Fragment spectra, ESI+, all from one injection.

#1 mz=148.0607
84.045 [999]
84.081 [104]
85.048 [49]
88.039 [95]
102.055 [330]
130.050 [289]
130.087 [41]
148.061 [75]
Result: Putatively glutamic acid (C5H9NO4, [M+H]+): NC(CCC(=O)O)C(=O)O. Class: Organic acids and derivatives > Carboxylic acids and derivatives. Retention time: 0.4 min.
Fragment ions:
- 148.061: precursor
- 130.050: C5H8NO3+
- 102.055: C4H8NO2+
- 84.045: C4H6NO+

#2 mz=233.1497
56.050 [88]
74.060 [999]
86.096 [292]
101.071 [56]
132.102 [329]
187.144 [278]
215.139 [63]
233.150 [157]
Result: The ion is C10H21N2O4+. Class: Carboxylic acids and derivatives. Retention time: 0.5 min.
Fragment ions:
- 233.150: precursor
- 215.139: C10H19N2O3+
- 187.144: C9H19N2O2+
- 132.102: C6H14NO2+
- 101.071: C4H9N2O+
- 86.096: C5H12N+
- 74.060: C3H8NO+
- 56.050: C3H6N+

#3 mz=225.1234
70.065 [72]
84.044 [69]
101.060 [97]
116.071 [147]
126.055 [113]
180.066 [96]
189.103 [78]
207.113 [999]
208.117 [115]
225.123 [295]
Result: The ion is C11H17N2O3+. Retention time: 0.6 min.
Fragment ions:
- 225.123: precursor
- 207.113: C11H15N2O2+
- 189.103: C11H13N2O+
- 180.066: C9H10NO3+
- 126.055: C6H8NO2+
- 116.071: C5H10NO2+
- 101.060: C5H9O2+
- 84.044: C4H6NO+
- 70.065: C4H8N+

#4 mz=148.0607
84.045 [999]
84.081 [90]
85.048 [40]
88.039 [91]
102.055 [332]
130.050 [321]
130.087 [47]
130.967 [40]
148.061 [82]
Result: Putatively glutamic acid (C5H9NO4, [M+H]+): O=C(O)CCC(N)C(=O)O. Retention time: 0.6 min.
Fragment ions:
- 148.061: precursor
- 130.050: C5H8NO3+
- 102.055: C4H8NO2+
- 84.045: C4H6NO+

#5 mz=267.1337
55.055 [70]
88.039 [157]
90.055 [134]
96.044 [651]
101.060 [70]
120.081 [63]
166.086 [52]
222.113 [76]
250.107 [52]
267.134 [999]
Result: The ion is C13H19N2O4+. Retention time: 0.6 min.
Fragment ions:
- 267.134: precursor
- 250.107: C13H16NO4+
- 222.113: C12H16NO3+
- 166.086: C9H12NO2+
- 120.081: C8H10N+
- 101.060: C5H9O2+
- 96.044: C5H6NO+
- 90.055: C3H8NO2+
- 88.039: C3H6NO2+
- 55.055: C4H7+

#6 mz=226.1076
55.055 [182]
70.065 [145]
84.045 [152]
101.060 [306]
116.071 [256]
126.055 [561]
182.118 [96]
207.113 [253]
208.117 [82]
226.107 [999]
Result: C11H16NO4+; most likely C11H15NO4 as [M+H]+. No structure assigned. Retention time: 0.6 min.
Fragment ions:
- 226.107: precursor
- 182.118: C10H16NO2+
- 126.055: C6H8NO2+
- 116.071: C5H10NO2+
- 101.060: C5H9O2+
- 84.045: C4H6NO+
- 70.065: C4H8N+
- 55.055: C4H7+

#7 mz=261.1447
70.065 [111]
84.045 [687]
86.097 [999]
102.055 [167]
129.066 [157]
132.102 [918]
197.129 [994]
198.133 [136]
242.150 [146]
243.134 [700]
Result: C11H21N2O5+; most likely C11H20N2O5 as [M+H]+. No structure assigned. Class: Carboxylic acids and derivatives. Retention time: 0.7 min.
Ranked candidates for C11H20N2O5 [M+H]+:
- glutamylisoleucine, CCC(C)C(NC(=O)C(N)CCC(=O)O)C(=O)O 0.43
- Glu-Leu, CC(C)CC(NC(=O)C(N)CCC(=O)O)C(=O)O 0.03
- gamma-Glu-Ile, CCC(C)C(NC(=O)CCC(N)C(=O)O)C(=O)O 0.03
- something else 0.51
Fragment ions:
- 243.134: C11H19N2O4+
- 197.129: C10H17N2O2+
- 132.102: C6H14NO2+
- 129.066: C5H9N2O2+
- 102.055: C4H8NO2+
- 86.097: C5H12N+
- 84.045: C4H6NO+
- 70.065: C4H8N+

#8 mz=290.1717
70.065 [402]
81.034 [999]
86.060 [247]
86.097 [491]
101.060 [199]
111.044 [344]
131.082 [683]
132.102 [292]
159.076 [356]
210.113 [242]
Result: C12H24N3O5+; most likely C12H23N3O5 as [M+H]+. No structure assigned. Retention time: 0.7 min.
Fragment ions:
- 210.113: C11H16NO3+
- 159.076: C6H11N2O3+
- 132.102: C6H14NO2+
- 131.082: C5H11N2O2+
- 111.044: C6H7O2+
- 101.060: C5H9O2+
- 86.097: C5H12N+
- 86.060: C4H8NO+
- 81.034: C5H5O+
- 70.065: C4H8N+

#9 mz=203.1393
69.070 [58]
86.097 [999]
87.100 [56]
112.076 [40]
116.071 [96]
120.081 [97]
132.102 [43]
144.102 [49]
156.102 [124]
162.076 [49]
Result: C9H19N2O3+; most likely C9H18N2O3 as [M+H]+. No structure assigned. Class: Carboxylic acids and derivatives. Retention time: 0.9 min.
Ranked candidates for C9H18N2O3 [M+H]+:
- Ala-Ile, CCC(C)C(NC(=O)C(C)N)C(=O)O 0.13
- Ala-Leu, CC(C)CC(NC(=O)C(C)N)C(=O)O 0.04
- something else 0.83
Fragment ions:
- 156.102: C8H14NO2+
- 144.102: C7H14NO2+
- 132.102: C6H14NO2+
- 120.081: C8H10N+
- 116.071: C5H10NO2+
- 112.076: C6H10NO+
- 86.097: C5H12N+
- 69.070: C5H9+

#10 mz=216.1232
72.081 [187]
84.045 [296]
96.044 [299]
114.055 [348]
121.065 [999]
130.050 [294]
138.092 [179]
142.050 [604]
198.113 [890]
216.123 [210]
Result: C10H18NO4+; most likely C10H17NO4 as [M+H]+. No structure assigned. Retention time: 0.9 min.
Ranked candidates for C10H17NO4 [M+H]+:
- CC(C)(O)CCN1C(=O)CCC1C(=O)O 0.42
- something else 0.58
Fragment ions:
- 216.123: precursor
- 198.113: C10H16NO3+
- 142.050: C6H8NO3+
- 138.092: C8H12NO+
- 130.050: C5H8NO3+
- 121.065: C8H9O+
- 114.055: C5H8NO2+
- 96.044: C5H6NO+
- 84.045: C4H6NO+
- 72.081: C4H10N+

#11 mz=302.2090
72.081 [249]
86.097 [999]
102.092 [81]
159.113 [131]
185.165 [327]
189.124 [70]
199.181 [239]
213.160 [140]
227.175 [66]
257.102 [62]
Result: C14H28N3O4+; most likely C14H27N3O4 as [M+H]+. No structure assigned. Retention time: 0.9 min.
Ranked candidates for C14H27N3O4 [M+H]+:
- Ile-Val-Ala, CCC(C)C(N)C(=O)NC(C(=O)NC(C)C(=O)O)C(C)C 0.23
- Val-Ile-Ala, CCC(C)C(NC(=O)C(N)C(C)C)C(=O)NC(C)C(=O)O 0.04
- Leu-Val-Ala, CC(C)CC(N)C(=O)NC(C(=O)NC(C)C(=O)O)C(C)C 0.03
- something else 0.70
Fragment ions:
- 227.175: C12H23N2O2+
- 213.160: C11H21N2O2+
- 199.181: C11H23N2O+
- 189.124: C8H17N2O3+
- 185.165: C10H21N2O+
- 159.113: C7H15N2O2+
- 102.092: C5H12NO+
- 86.097: C5H12N+
- 72.081: C4H10N+

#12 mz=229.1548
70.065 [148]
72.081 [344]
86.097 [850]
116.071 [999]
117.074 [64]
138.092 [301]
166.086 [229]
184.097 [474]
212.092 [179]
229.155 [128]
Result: The ion is C11H21N2O3+. Retention time: 1.0 min.
Fragment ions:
- 229.155: precursor
- 184.097: C9H14NO3+
- 166.086: C9H12NO2+
- 138.092: C8H12NO+
- 116.071: C5H10NO2+
- 86.097: C5H12N+
- 72.081: C4H10N+
- 70.065: C4H8N+

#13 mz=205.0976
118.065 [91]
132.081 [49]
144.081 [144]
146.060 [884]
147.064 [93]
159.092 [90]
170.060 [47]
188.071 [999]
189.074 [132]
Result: C11H12N2O2, seen as [M+H]+. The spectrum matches Tryptophan, NC(Cc1c[nH]c2ccccc12)C(=O)O (MSI level 2). The spectrum does not separate it from O=C(O)CNCc1c[nH]c2ccccc12. Belongs to Organoheterocyclic compounds / Indoles and derivatives. Retention time: 1.0 min.
Fragment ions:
- 188.071: C11H10NO2+
- 170.060: C11H8NO+
- 159.092: C10H11N2+
- 146.060: C9H8NO+
- 144.081: C10H10N+
- 132.081: C9H10N+
- 118.065: C8H8N+

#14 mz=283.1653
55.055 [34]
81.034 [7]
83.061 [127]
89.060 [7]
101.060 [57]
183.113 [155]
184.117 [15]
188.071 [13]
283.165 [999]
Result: Ion formula probably C14H23N2O4+. Retention time: 1.0 min.
Ranked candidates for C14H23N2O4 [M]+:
- Cc1n(CCCCC(=O)O)cc[n+]1CCCCC(=O)O (in silico) 0.16
- something else 0.84
Fragment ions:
- 283.165: precursor
- 188.071: C11H10NO2+
- 183.113: C9H15N2O2+
- 101.060: C5H9O2+
- 83.061: C4H7N2+
- 81.034: C5H5O+
- 55.055: C4H7+

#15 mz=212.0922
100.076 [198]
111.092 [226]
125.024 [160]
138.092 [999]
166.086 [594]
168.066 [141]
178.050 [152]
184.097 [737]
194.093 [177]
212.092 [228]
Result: The ion is C10H14NO4+. Class: Carboxylic acids and derivatives. Retention time: 1.0 min.
Fragment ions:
- 212.092: precursor
- 184.097: C9H14NO3+
- 178.050: C9H8NO3+
- 168.066: C8H10NO3+
- 166.086: C9H12NO2+
- 138.092: C8H12NO+
- 125.024: C6H5O3+
- 100.076: C5H10NO+

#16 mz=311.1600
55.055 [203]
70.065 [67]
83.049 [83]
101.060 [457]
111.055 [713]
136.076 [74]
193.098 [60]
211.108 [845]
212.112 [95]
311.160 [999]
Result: Ion formula probably C15H23N2O5+. This ion alone may not settle the call. Retention time: 1.0 min.
Fragment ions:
- 311.160: precursor
- 211.108: C10H15N2O3+
- 193.098: C10H13N2O2+
- 136.076: C8H10NO+
- 111.055: C5H7N2O+
- 101.060: C5H9O2+
- 83.049: C5H7O+
- 70.065: C4H8N+
- 55.055: C4H7+

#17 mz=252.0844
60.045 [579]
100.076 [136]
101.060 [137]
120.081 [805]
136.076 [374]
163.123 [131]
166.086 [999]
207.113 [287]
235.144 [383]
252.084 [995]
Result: The ion is C10H15NNaO5+. Class: Carboxylic acids and derivatives. This ion alone may not settle the call. Retention time: 1.0 min.
Fragment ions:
- 252.084: precursor
- 166.086: C9H12NO2+
- 136.076: C8H10NO+
- 120.081: C8H10N+
- 101.060: C5H9O2+
- 100.076: C5H10NO+
- 60.045: C2H6NO+

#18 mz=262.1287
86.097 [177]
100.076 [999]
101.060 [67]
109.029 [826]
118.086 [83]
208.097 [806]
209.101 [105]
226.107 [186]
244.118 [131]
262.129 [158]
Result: C11H20NO6+; most likely C11H19NO6 as [M+H]+. No structure assigned. Retention time: 1.0 min.
Ranked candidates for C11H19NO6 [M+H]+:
- CC(O)(CC(=O)O)CC(=O)NCCCCC(=O)O (in silico) 0.14
- something else 0.86
Fragment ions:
- 262.129: precursor
- 244.118: C11H18NO5+
- 226.107: C11H16NO4+
- 208.097: C11H14NO3+
- 118.086: C5H12NO2+
- 109.029: C6H5O2+
- 101.060: C5H9O2+
- 100.076: C5H10NO+
- 86.097: C5H12N+

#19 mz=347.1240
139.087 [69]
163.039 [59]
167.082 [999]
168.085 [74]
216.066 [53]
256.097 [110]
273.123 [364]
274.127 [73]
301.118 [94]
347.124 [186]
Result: C17H19N2O6+; most likely C17H18N2O6 as [M+H]+. No structure assigned. Retention time: 1.1 min.
Fragment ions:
- 347.124: precursor
- 301.118: C16H17N2O4+
- 273.123: C15H17N2O3+
- 256.097: C15H14NO3+
- 216.066: C12H10NO3+
- 167.082: C8H11N2O2+
- 163.039: C9H7O3+
- 139.087: C7H11N2O+

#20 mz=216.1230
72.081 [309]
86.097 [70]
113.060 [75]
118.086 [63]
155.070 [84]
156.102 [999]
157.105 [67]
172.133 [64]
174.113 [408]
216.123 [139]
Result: The ion is C10H18NO4+. Retention time: 1.2 min.
Fragment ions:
- 216.123: precursor
- 174.113: C8H16NO3+
- 172.133: C9H18NO2+
- 156.102: C8H14NO2+
- 155.070: C8H11O3+
- 118.086: C5H12NO2+
- 113.060: C6H9O2+
- 86.097: C5H12N+
- 72.081: C4H10N+

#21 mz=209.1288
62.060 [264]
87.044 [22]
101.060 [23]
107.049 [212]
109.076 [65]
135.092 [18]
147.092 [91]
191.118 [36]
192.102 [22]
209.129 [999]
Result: The ion is C11H17N2O2+. Retention time: 1.2 min.
Fragment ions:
- 209.129: precursor
- 192.102: C11H14NO2+
- 191.118: C11H15N2O+
- 147.092: C9H11N2+
- 135.092: C8H11N2+
- 109.076: C6H9N2+
- 107.049: C7H7O+
- 101.060: C5H9O2+
- 87.044: C4H7O2+
- 62.060: C2H8NO+

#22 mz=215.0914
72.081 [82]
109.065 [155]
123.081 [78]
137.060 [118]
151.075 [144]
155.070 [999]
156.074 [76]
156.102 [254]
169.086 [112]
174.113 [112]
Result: C10H15O5+; most likely C10H14O5 as [M+H]+. No structure assigned. Retention time: 1.2 min.
Fragment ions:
- 169.086: C9H13O3+
- 155.070: C8H11O3+
- 151.075: C9H11O2+
- 137.060: C8H9O2+
- 123.081: C8H11O+
- 109.065: C7H9O+

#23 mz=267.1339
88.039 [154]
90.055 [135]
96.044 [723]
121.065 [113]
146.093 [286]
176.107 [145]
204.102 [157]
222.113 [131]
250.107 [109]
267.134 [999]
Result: The ion is C13H19N2O4+. Retention time: 1.3 min.
Fragment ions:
- 267.134: precursor
- 250.107: C13H16NO4+
- 222.113: C12H16NO3+
- 204.102: C12H14NO2+
- 176.107: C11H14NO+
- 121.065: C8H9O+
- 96.044: C5H6NO+
- 90.055: C3H8NO2+
- 88.039: C3H6NO2+

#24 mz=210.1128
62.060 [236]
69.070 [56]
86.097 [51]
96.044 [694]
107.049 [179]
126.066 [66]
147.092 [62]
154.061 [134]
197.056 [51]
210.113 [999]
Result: Ion formula probably C11H16NO3+. Retention time: 1.4 min.
Fragment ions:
- 210.113: precursor
- 107.049: C7H7O+
- 96.044: C5H6NO+
- 86.097: C5H12N+
- 69.070: C5H9+
- 62.060: C2H8NO+

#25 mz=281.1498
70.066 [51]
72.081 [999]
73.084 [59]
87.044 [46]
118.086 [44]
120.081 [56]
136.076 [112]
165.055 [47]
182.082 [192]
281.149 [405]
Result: C14H20N2O4, [M+H]+: Val-Tyr or an isomer (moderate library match). CC(C)C(N)C(=O)NC(Cc1ccc(O)cc1)C(=O)O. Retention time: 1.4 min.
Fragment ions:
- 281.149: precursor
- 182.082: C9H12NO3+
- 165.055: C9H9O3+
- 136.076: C8H10NO+
- 72.081: C4H10N+

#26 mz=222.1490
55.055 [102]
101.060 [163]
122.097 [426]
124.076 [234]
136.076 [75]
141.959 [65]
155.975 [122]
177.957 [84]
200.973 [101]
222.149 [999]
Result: The ion is C13H20NO2+. Retention time: 1.4 min.
Fragment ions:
- 222.149: precursor
- 136.076: C8H10NO+
- 124.076: C7H10NO+
- 122.097: C8H12N+
- 101.060: C5H9O2+
- 55.055: C4H7+

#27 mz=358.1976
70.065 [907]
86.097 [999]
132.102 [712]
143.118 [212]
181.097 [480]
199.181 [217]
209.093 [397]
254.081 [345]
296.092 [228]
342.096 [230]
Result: C16H28N3O6+; most likely C16H27N3O6 as [M+H]+. No structure assigned. Class: Carboxylic acids and derivatives. Retention time: 1.4 min.
Ranked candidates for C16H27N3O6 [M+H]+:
- Glu-Leu-Pro, CC(C)CC(NC(=O)C(N)CCC(=O)O)C(=O)N1CCCC1C(=O)O 0.06
- Glu-Ile-Pro, CCC(C)C(NC(=O)C(N)CCC(=O)O)C(=O)N1CCCC1C(=O)O 0.04
- something else 0.90
Fragment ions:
- 209.093: C10H13N2O3+
- 199.181: C11H23N2O+
- 181.097: C9H13N2O2+
- 143.118: C7H15N2O+
- 132.102: C6H14NO2+
- 86.097: C5H12N+
- 70.065: C4H8N+

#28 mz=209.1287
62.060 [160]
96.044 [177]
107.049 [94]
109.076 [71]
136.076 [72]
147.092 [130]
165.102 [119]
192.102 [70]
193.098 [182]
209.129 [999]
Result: Ion formula probably C11H17N2O2+. Retention time: 1.4 min.
Fragment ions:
- 209.129: precursor
- 193.098: C10H13N2O2+
- 192.102: C11H14NO2+
- 165.102: C9H13N2O+
- 147.092: C9H11N2+
- 136.076: C8H10NO+
- 109.076: C6H9N2+
- 107.049: C7H7O+
- 96.044: C5H6NO+
- 62.060: C2H8NO+

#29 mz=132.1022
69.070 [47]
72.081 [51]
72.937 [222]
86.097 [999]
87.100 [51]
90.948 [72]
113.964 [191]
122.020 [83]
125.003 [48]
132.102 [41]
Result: The ion is C6H14NO2+. Class: Carboxylic acids and derivatives. May be an in-source fragment. Retention time: 1.5 min.
Fragment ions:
- 132.102: precursor
- 86.097: C5H12N+
- 72.081: C4H10N+
- 69.070: C5H9+

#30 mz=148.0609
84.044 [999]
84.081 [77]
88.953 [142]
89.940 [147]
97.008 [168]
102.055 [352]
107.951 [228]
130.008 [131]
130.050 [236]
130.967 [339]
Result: [M+H]+ of C5H9NO4: glutamic acid, NC(CCC(=O)O)C(=O)O. Class: Carboxylic acids and derivatives. Retention time: 1.5 min.
Ranked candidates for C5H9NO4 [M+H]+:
- glutamic acid, NC(CCC(=O)O)C(=O)O 0.92
- something else 0.08
Fragment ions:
- 130.050: C5H8NO3+
- 102.055: C4H8NO2+
- 84.044: C4H6NO+

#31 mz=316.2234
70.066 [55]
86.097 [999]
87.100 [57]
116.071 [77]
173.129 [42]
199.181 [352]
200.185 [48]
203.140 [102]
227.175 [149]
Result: C15H30N3O4+; most likely C15H29N3O4 as [M+H]+. No structure assigned. Class: Polypeptides. Retention time: 1.6 min.
Ranked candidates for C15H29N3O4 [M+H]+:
- Ile-Ile-Ala, CCC(C)C(N)C(=O)NC(C(=O)NC(C)C(=O)O)C(C)CC 0.09
- Leu-Leu-Ala, CC(C)CC(N)C(=O)NC(CC(C)C)C(=O)NC(C)C(=O)O 0.06
- Ile-Leu-Ala, CCC(C)C(N)C(=O)NC(CC(C)C)C(=O)NC(C)C(=O)O 0.06
- Leu-Ile-Ala, CCC(C)C(NC(=O)C(N)CC(C)C)C(=O)NC(C)C(=O)O 0.05
- something else 0.74
Fragment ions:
- 227.175: C12H23N2O2+
- 203.140: C9H19N2O3+
- 199.181: C11H23N2O+
- 173.129: C8H17N2O2+
- 116.071: C5H10NO2+
- 86.097: C5H12N+
- 70.066: C4H8N+

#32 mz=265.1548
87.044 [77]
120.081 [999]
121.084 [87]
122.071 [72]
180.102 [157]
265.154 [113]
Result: [M+H]+ of Phenylalanylvaline (C14H20N2O3); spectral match. O=C(O)C(NC(=O)C(N)Cc1ccccc1)C(C)C. (Organic acids and derivatives / Carboxylic acids and derivatives). Retention time: 1.6 min.
Fragment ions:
- 265.154: precursor
- 120.081: C8H10N+ phenylalanine immonium

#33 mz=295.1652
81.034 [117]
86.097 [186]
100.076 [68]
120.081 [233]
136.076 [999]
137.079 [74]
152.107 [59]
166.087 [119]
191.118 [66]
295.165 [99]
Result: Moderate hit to H-Tyr-Leu-OH, CC(C)CC(NC(=O)C(N)Cc1ccc(O)cc1)C(=O)O; C15H22N2O4 as [M+H]+. The formula is firmer than the structure. Retention time: 1.6 min.
Fragment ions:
- 295.165: precursor
- 166.087: C9H12NO2+
- 136.076: C8H10NO+
- 120.081: C8H10N+
- 86.097: C5H12N+

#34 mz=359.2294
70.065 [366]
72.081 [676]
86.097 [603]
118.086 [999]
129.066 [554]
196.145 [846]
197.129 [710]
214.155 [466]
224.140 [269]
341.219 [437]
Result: C16H31N4O5+; most likely C16H30N4O5 as [M+H]+. No structure assigned. Retention time: 1.7 min.
Ranked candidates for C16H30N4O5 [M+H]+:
- Gln-Leu-Val, CC(C)CC(NC(=O)C(N)CCC(N)=O)C(=O)NC(C(=O)O)C(C)C 0.12
- Gln-Ile-Val, CCC(C)C(NC(=O)C(N)CCC(N)=O)C(=O)NC(C(=O)O)C(C)C 0.08
- something else 0.80
Fragment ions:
- 341.219: C16H29N4O4+
- 224.140: C11H18N3O2+
- 214.155: C10H20N3O2+
- 197.129: C10H17N2O2+
- 196.145: C10H18N3O+
- 129.066: C5H9N2O2+
- 118.086: C5H12NO2+
- 86.097: C5H12N+
- 72.081: C4H10N+
- 70.065: C4H8N+

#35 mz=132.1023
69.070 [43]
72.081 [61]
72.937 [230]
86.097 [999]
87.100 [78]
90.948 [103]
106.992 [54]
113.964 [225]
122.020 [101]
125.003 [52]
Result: C6H14NO2+; most likely C6H13NO2 as [M+H]+. No structure assigned. Class: Carboxylic acids and derivatives. Retention time: 1.7 min.
Ranked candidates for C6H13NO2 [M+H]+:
- Leucine, CC(C)CC(N)C(=O)O 0.29
- Isoleucine, CCC(C)C(N)C(=O)O 0.12
- Norleucine, CCCCC(N)C(=O)O 0.05
- something else 0.54
Fragment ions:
- 86.097: C5H12N+
- 72.081: C4H10N+
- 69.070: C5H9+

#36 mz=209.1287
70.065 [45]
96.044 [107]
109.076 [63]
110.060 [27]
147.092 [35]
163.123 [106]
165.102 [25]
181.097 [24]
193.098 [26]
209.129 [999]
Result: The ion is C11H17N2O2+. Retention time: 1.7 min.
Fragment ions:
- 209.129: precursor
- 193.098: C10H13N2O2+
- 181.097: C9H13N2O2+
- 165.102: C9H13N2O+
- 163.123: C10H15N2+
- 147.092: C9H11N2+
- 110.060: C6H8NO+
- 109.076: C6H9N2+
- 96.044: C5H6NO+
- 70.065: C4H8N+

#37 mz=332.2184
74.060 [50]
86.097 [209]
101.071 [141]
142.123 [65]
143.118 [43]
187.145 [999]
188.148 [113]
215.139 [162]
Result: C15H30N3O5+; most likely C15H29N3O5 as [M+H]+. No structure assigned. Class: Carboxylic acids and derivatives. Retention time: 1.8 min.
Ranked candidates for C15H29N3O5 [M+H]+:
- Thr-Leu-Val, CC(C)CC(NC(=O)C(N)C(C)O)C(=O)NC(C(=O)O)C(C)C 0.16
- Thr-Ile-Val, CCC(C)C(NC(=O)C(N)C(C)O)C(=O)NC(C(=O)O)C(C)C 0.11
- something else 0.73
Fragment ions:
- 215.139: C10H19N2O3+
- 187.145: C9H19N2O2+
- 143.118: C7H15N2O+
- 142.123: C8H16NO+
- 101.071: C4H9N2O+
- 86.097: C5H12N+
- 74.060: C3H8NO+

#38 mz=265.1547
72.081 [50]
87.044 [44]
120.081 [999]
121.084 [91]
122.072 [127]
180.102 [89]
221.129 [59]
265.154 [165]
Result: [M+H]+ of C14H20N2O3. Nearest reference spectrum Phenylalanylvaline, CC(C)C(NC(=O)C(N)Cc1ccccc1)C(=O)O; the fit is partial, so an isomer is as likely. Belongs to Carboxylic acids and derivatives. Retention time: 1.8 min.
Fragment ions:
- 265.154: precursor
- 120.081: C8H10N+
- 72.081: C4H10N+
